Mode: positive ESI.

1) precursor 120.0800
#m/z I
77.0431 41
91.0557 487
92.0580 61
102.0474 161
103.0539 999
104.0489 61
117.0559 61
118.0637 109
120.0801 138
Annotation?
Composition C8H10N+; not identified further. Estimated probability 1.00. Retention 0.5 min.
Assigned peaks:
120.0801: C8H10N+ precursor
104.0489: C7H6N+
103.0539: C8H7+

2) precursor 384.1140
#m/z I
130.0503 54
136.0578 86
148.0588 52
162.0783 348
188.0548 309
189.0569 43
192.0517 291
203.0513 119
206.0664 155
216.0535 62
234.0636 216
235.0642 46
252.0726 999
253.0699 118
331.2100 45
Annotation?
[M+H]+ of S-N6-succinyladenosine (C14H17N5O8); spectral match. n1cnc(NC(CC(=O)O)C(=O)O)c2ncn(C3OC(CO)C(O)C3O)c12. (Nucleosides, nucleotides, and analogues / Purine nucleosides). Retention 0.6 min.
Assigned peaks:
234.0636: C11H10N2O4+•
206.0664: C8H8N5O2+
162.0783: C9H10N2O+•
148.0588: C5H10NO4+

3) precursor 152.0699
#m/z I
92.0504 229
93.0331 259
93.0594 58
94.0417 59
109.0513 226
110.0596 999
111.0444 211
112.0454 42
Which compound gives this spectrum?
[M+H]+ of C8H9NO2: Acetaminophen, CC(=O)Nc1ccc(O)cc1. Estimated probability 0.94. Retention 0.7 min.
Assigned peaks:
111.0444: C6H7O2+
110.0596: C6H8NO+
109.0513: C6H7NO+•
93.0331: C6H5O+ from *c1ccc(O)cc1
Possible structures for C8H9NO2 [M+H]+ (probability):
Acetaminophen, CC(=O)Nc1ccc(O)cc1 0.94
none of these 0.06

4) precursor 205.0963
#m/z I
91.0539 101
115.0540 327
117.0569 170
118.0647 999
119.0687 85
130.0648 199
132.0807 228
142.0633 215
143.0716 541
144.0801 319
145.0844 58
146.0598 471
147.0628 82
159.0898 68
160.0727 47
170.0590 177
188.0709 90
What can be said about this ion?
[M+H]+ of Tryptophan (C11H12N2O2); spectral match. NC(Cc1c[nH]c2ccccc12)C(=O)O. Belongs to Indoles and derivatives. Retention 0.9 min.
Assigned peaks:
170.0590: C11H8NO+
146.0598: C9H8NO+
144.0801: C10H10N+
143.0716: C10H9N+•
132.0807: C9H10N+ from *Cc1c[nH]c2ccccc12
130.0648: C9H8N+ indolylmethyl (quinolinium)
118.0647: C8H8N+ from *c1c[nH]c2ccccc12
117.0569: C8H7N+•
115.0540: C9H7+
91.0539: C7H7+

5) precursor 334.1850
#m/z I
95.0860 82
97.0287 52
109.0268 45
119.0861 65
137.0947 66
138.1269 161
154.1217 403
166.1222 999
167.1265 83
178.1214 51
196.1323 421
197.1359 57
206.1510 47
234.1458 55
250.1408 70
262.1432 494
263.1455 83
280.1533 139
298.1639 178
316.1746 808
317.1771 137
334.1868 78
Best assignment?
Likely formula C15H27NO7 ([M+H]+, ion C15H28NO7+). Estimated probability 0.90. Retention 1.0 min.
Assigned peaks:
334.1868: C15H28NO7+ precursor
316.1746: C15H26NO6+
298.1639: C15H24NO5+
280.1533: C15H22NO4+
262.1432: C15H20NO3+
196.1323: C11H18NO2+
178.1214: C11H16NO+
166.1222: C10H16NO+
154.1217: C9H16NO+
138.1269: C9H16N+
137.0947: C9H13O+
97.0287: C5H5O2+
95.0860: C7H11+

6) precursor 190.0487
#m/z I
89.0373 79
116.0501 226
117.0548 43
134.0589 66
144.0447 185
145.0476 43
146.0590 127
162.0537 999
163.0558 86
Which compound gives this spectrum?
C10H7NO3, seen as [M+H]+. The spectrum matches Kynurenic acid, O=C(O)c1cc(=O)c2ccccc2[nH]1 (MSI level 2). Ambiguous: 1-oxo-1,2-dihydroisoquinoline-3-carboxylic acid (O=C(O)c1cc2ccccc2c(=O)[nH]1) fits too. Class: Quinolines and derivatives. Retention 1.3 min.
Assigned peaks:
162.0537: C9H8NO2+
134.0589: C8H8NO+
89.0373: C7H5+

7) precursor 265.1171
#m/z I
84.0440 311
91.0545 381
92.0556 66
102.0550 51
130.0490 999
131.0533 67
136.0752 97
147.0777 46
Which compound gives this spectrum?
Putatively Phenylacetylglutamine (C13H16N2O4, [M+H]+): N(C(=O)Cc1ccccc1)C(CCC(N)=O)C(=O)O. Class: Organic acids and derivatives / Carboxylic acids and derivatives. Retention 1.6 min.
Assigned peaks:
136.0752: C8H10NO+ from *NC(=O)Cc1ccccc1
130.0490: C5H8NO3+ from *C(CCC(N)=O)C(=O)O
102.0550: C4H8NO2+
91.0545: C7H7+ benzyl/tropylium
84.0440: C4H6NO+

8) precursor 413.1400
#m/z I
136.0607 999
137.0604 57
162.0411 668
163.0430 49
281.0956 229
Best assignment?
[M+H]+, C15H20N6O8, CC(O)C(NC(=O)Nc1ncnc2c1ncn2C1OC(CO)C(O)C1O)C(=O)O, N6-Threonylcarbamoyladenosine [level 2]. Class: Purine nucleosides. Retention 2.0 min.
Assigned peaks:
281.0956: C9H17N2O8+
162.0411: C6H4N5O+

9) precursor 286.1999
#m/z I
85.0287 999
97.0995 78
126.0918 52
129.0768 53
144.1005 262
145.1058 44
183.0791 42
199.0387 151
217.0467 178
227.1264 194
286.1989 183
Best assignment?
Level 3: CAR 8:1 | C15H27NO4 | [M+H]+. Retention 3.6 min.
Assigned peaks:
286.1989: C15H28NO4+ precursor
227.1264: C12H19O4+
144.1005: C7H14NO2+
85.0287: C4H5O2+

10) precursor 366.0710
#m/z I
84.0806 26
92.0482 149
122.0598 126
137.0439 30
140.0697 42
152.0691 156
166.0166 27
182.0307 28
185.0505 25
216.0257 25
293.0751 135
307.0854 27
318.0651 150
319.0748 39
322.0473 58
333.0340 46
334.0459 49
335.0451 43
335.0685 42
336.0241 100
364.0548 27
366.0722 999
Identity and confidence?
Composition C16H14F2N3O3S+; not identified further. Class: Benzimidazoles. Estimated probability 1.00. Retention 3.8 min.
Assigned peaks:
366.0722: C16H14F2N3O3S+ precursor
336.0241: C14H8F2N3O3S+
334.0459: C15H10F2N3O2S+
319.0748: C15H11F2N3O3+•
318.0651: C15H10F2N3O3+
293.0751: C14H14FN2O2S+
166.0166: C7H3FN2O2+•
152.0691: C8H10NO2+
140.0697: C7H10NO2+
92.0482: C6H6N+
84.0806: C5H10N+

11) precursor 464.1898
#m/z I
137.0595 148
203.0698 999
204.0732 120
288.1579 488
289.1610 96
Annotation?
Likely formula C23H29NO9 ([M+H]+, ion C23H30NO9+). Class: Organooxygen compounds. Estimated probability 0.97. Retention 3.9 min.
Assigned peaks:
288.1579: C17H22NO3+
203.0698: C12H11O3+
137.0595: C8H9O2+
Possible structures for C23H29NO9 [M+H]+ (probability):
COc1cc(C=CC=CC(=O)N2CCCCC2)ccc1OC1OC(C(=O)O)C(O)C(O)C1O (in silico) 0.21
COc1ccc(C=CC=CC(=O)N2CCCCC2)cc1OC1OC(C(=O)O)C(O)C(O)C1O (in silico) 0.03
none of these 0.76

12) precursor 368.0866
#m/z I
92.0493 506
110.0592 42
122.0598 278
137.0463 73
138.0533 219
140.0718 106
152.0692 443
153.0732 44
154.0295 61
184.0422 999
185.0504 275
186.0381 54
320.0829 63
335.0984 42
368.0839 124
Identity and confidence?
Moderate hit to Pantoprazole sulfide, COc1ccnc(CSc2nc3cc(OC(F)F)ccc3[nH]2)c1OC; C16H15F2N3O3S as [M+H]+. The formula is firmer than the structure. Retention 4.0 min.
Assigned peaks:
368.0839: C16H16F2N3O3S+ precursor
320.0829: C15H12F2N3O3+
152.0692: C8H10NO2+
138.0533: C7H8NO2+

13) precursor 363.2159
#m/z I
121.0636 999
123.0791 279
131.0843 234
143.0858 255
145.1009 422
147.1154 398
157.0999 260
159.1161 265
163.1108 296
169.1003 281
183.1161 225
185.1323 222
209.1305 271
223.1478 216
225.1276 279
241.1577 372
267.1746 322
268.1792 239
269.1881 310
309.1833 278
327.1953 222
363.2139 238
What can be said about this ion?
[M+H]+, C21H30O5, CC12CCC(=O)C=C1CCC1C2C(O)CC2(C)C1CCC2(O)C(=O)CO, Hydrocortisone [level 2]. (Lipids and lipid-like molecules / Steroids and steroid derivatives). Retention 4.1 min.
Assigned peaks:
363.2139: C21H31O5+ precursor
309.1833: C21H25O2+
269.1881: C19H25O+
267.1746: C19H23O+
241.1577: C17H21O+
185.1323: C14H17+
183.1161: C14H15+
169.1003: C13H13+
163.1108: C11H15O+
159.1161: C12H15+
157.0999: C12H13+
147.1154: C11H15+
145.1009: C11H13+
143.0858: C11H11+
131.0843: C10H11+
123.0791: C8H11O+
121.0636: C8H9O+

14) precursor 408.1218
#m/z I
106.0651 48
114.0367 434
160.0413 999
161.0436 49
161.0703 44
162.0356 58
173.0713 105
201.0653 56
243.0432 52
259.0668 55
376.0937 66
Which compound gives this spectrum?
Likely formula C18H21N3O6S ([M+H]+, ion C18H22N3O6S+). Estimated probability 0.96. Retention 4.4 min.
Assigned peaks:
376.0937: C17H18N3O5S+
201.0653: C11H9N2O2+
162.0356: C9H8NS+
161.0703: C9H9N2O+
160.0413: C6H10NO2S+
114.0367: C5H8NS+
106.0651: C7H8N+
Possible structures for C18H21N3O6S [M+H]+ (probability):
COC(C(=O)NC(=O)NC1C(=O)N2C1SC(C)(C)C2C(=O)O)c1ccccc1 (in silico) 0.08
COC(=O)NC(C(=O)NC1C(=O)N2C1SC(C)(C)C2C(=O)O)c1ccccc1 (in silico) 0.03
none of these 0.89

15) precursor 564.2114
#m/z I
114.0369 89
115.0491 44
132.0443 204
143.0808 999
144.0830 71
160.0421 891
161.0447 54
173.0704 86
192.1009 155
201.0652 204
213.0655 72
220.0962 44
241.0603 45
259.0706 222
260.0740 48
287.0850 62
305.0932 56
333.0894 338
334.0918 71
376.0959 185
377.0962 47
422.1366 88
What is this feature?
Likely formula C25H33N5O8S ([M+H]+, ion C25H34N5O8S+). Class: Carboxylic acids and derivatives. Estimated probability 0.92. Retention 4.5 min.
Assigned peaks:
422.1366: C19H24N3O6S+
377.0962: C17H17N2O8+
333.0894: C16H17N2O4S+
220.0962: C12H14NO3+
192.1009: C11H14NO2+
173.0704: C10H9N2O+
160.0421: C6H10NO2S+
143.0808: C6H11N2O2+
132.0443: C8H6NO+
115.0491: C4H7N2O2+
114.0369: C5H8NS+
Possible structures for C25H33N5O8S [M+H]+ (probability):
CCOC(=O)C(NC(=O)C(NC(=O)N1CCN(CC)C(=O)C1=O)c1ccccc1)C1NC(C(=O)O)C(C)(C)S1 (in silico) 0.22
none of these 0.78

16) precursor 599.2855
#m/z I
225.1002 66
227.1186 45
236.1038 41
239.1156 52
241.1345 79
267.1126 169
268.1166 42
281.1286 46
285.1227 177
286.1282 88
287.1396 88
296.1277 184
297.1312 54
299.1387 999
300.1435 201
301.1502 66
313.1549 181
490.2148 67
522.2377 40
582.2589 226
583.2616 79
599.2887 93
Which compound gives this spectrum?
Likely formula C34H38N4O6 ([M+H]+, ion C34H39N4O6+). Class: Tetrapyrroles and derivatives. Estimated probability 0.98. Retention 4.7 min.
Assigned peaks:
599.2887: C34H39N4O6+ precursor
582.2589: C34H36N3O6+
522.2377: C32H32N3O4+
301.1502: C12H21N4O5+
299.1387: C17H19N2O3+
296.1277: C18H18NO3+
285.1227: C16H17N2O3+
281.1286: C17H17N2O2+
267.1126: C16H15N2O2+
239.1156: C15H15N2O+
225.1002: C14H13N2O+

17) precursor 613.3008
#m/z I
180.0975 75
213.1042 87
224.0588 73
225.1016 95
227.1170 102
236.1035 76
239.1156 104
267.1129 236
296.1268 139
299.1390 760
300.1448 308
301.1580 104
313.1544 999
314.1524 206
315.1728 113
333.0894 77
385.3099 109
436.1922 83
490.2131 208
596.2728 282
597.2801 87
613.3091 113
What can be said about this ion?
Likely formula C35H40N4O6 ([M+H]+, ion C35H41N4O6+). Class: Tetrapyrroles and derivatives. Estimated probability 0.94. Retention 4.7 min.
Assigned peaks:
596.2728: C35H38N3O6+
490.2131: C33H30O4+•
333.0894: C24H13O2+
315.1728: C23H23O+
314.1524: C22H20NO+
313.1544: C18H21N2O3+
301.1580: C22H21O+
299.1390: C17H19N2O3+
296.1268: C18H18NO3+
267.1129: C16H15N2O2+
239.1156: C15H15N2O+
227.1170: C14H15N2O+
225.1016: C14H13N2O+
180.0975: C5H14N3O4+
Possible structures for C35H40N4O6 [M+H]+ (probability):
C=CC1=C(C)C(=Cc2[nH]c(CC3N=C(C=C4NC(=O)C(C)=C4C=C)C(C)=C3CCC(=O)OC)c(CCC(=O)OC)c2C)NC1=O (in silico) 0.13
none of these 0.87

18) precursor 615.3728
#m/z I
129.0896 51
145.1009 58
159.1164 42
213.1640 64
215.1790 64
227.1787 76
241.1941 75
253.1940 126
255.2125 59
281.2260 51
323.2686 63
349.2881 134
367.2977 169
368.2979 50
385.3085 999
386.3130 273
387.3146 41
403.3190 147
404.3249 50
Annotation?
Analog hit: Cholic acid glucuronide | CC(CCC(=O)O)C1CCC2C3C(O)CC4CC(OC5OC(C(=O)O)C(O)C(O)C5O)CCC4(C)C3CC(O)C12C | [M+H]+ | delta +30.0470 | +C2H6. (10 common, 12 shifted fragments) So [M+H]+ of C32H54O11. The scaffold is a hypothesis. Retention 4.7 min.
Assigned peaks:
403.3190: C26H43O3+
385.3085: C26H41O2+
241.1941: C18H25+
227.1787: C17H23+
215.1790: C16H23+
159.1164: C12H15+
145.1009: C11H13+

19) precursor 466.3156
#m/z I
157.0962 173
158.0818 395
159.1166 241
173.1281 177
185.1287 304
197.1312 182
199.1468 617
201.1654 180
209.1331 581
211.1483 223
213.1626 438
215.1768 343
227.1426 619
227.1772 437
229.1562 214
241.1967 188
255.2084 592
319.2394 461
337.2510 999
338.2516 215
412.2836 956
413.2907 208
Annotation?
C26H43NO6, [M+H]+: glycocholic acid or an isomer (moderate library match). CC(CCC(=O)NCC(=O)O)C1CCC2C3C(O)CC4CC(O)CCC4(C)C3CC(O)C12C Ambiguous: glycohyocholic acid (CC(CCC(=O)NCC(=O)O)C1CCC2C3C(O)C(O)C4CC(O)CCC4(C)C3CCC12C) fits too. (Lipids and lipid-like molecules / Steroids and steroid derivatives). Retention 4.8 min.
Assigned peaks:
413.2907: C26H39NO3+•
412.2836: C26H38NO3+
337.2510: C24H33O+
319.2394: C24H31+
229.1562: C16H21O+
227.1772: C17H23+
227.1426: C16H19O+
213.1626: C16H21+
199.1468: C15H19+
197.1312: C15H17+
159.1166: C12H15+

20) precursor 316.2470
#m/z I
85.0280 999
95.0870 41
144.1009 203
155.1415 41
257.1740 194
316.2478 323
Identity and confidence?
Lipid: CAR 10:0 (C17H33NO4, [M+H]+). Retention 4.9 min.
Assigned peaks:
316.2478: C17H34NO4+ precursor
257.1740: C14H25O4+
155.1415: C10H19O+
144.1009: C7H14NO2+
85.0280: C4H5O2+

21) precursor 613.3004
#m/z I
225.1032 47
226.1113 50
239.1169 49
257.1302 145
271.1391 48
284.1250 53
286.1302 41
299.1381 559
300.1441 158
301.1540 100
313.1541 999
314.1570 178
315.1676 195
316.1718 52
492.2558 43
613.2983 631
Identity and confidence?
Likely formula C35H40N4O6 ([M+H]+, ion C35H41N4O6+). Class: Tetrapyrroles and derivatives. Estimated probability 0.95. Retention 5.4 min.
Assigned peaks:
613.2983: C35H41N4O6+ precursor
315.1676: C18H23N2O3+
313.1541: C18H21N2O3+
301.1540: C17H21N2O3+
299.1381: C17H19N2O3+
271.1391: C11H19N4O4+
257.1302: C20H17+
239.1169: C15H15N2O+
Possible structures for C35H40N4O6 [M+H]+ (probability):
C=CC1=C(C)C(=Cc2[nH]c(Cc3[nH]c(C=C4NC(=O)C(C)=C4C=C)c(C)c3CCC(=O)OC)c(CCC(=O)OC)c2C)NC1=O 0.30
C=CC1=C(C)C(=O)NC1=Cc1[nH]c(Cc2[nH]c(C=C3NC(=O)C(C)=C3C=C)c(C)c2CC(C)C(=O)O)c(CC(C)C(=O)O)c1C 0.05
none of these 0.65

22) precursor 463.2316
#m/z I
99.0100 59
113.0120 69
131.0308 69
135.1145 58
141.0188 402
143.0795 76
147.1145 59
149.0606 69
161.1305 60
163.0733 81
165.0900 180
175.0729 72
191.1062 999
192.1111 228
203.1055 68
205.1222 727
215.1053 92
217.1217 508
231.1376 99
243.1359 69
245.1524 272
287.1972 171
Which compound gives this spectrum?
Composition C25H35O8+; not identified further. Estimated probability 0.98. Retention 5.4 min.
Assigned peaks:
245.1524: C16H21O2+
243.1359: C16H19O2+
231.1376: C15H19O2+
217.1217: C14H17O2+
215.1053: C14H15O2+
205.1222: C13H17O2+
203.1055: C13H15O2+
191.1062: C12H15O2+
165.0900: C10H13O2+

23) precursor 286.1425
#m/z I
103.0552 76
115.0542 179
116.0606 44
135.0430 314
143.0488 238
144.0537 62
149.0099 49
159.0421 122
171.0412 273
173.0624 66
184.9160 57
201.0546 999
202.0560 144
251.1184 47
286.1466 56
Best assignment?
Piperine, C17H19NO3, [M+H]+, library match (level 2). SMILES O=C(C=CC=Cc1ccc2c(c1)OCO2)N1CCCCC1. Belongs to Alkaloids and derivatives. Retention 5.5 min.
Assigned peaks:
201.0546: C12H9O3+ from *C(=O)C=CC=Cc1ccc2c(c1)OCO2
143.0488: C10H7O+
135.0430: C8H7O2+
115.0542: C9H7+

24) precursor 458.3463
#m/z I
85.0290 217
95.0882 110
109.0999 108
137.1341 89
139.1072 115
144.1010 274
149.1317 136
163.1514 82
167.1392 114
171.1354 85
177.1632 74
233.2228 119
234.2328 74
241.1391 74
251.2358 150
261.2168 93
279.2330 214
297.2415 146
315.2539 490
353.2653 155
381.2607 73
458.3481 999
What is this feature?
Lipid: CAR 18:1;O2 (C25H47NO6, [M+H]+). Retention 5.7 min.
Assigned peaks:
458.3481: C25H48NO6+ precursor
381.2607: C22H37O5+
353.2653: C21H37O4+
297.2415: C18H33O3+
251.2358: C17H31O+
177.1632: C13H21+
149.1317: C11H17+
144.1010: C7H14NO2+
109.0999: C8H13+

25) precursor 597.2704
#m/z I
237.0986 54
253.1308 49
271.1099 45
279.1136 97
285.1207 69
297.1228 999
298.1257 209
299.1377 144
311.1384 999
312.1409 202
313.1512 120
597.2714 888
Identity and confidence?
Likely formula C34H36N4O6 ([M+H]+, ion C34H37N4O6+). Class: Tetrapyrroles and derivatives. Estimated probability 0.91. Retention 5.8 min.
Assigned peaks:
597.2714: C34H37N4O6+ precursor
311.1384: C18H19N2O3+
299.1377: C17H19N2O3+
297.1228: C17H17N2O3+
285.1207: C16H17N2O3+
271.1099: C20H15O+
253.1308: C16H17N2O+
Possible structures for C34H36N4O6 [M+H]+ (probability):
C=CC1=C(C)C(C=c2[nH]c(=Cc3[nH]c(C=C4NC(=O)C(C)=C4C=C)c(C)c3CCC(=O)O)c(CCC(=O)OC)c2C)=NC1=O (in silico) 0.05
C=CC1=C(C)C(C=c2[nH]c(=Cc3[nH]c(C=C4NC(=O)C(C)=C4C=C)c(C)c3CCC(=O)OC)c(CCC(=O)O)c2C)=NC1=O (in silico) 0.05
none of these 0.90

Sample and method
Organism or sample type: Homo sapiens
Instrument: maXis
Study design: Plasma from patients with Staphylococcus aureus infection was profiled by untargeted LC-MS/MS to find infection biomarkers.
Material: plasma
Study: S aureus infection biomarkers
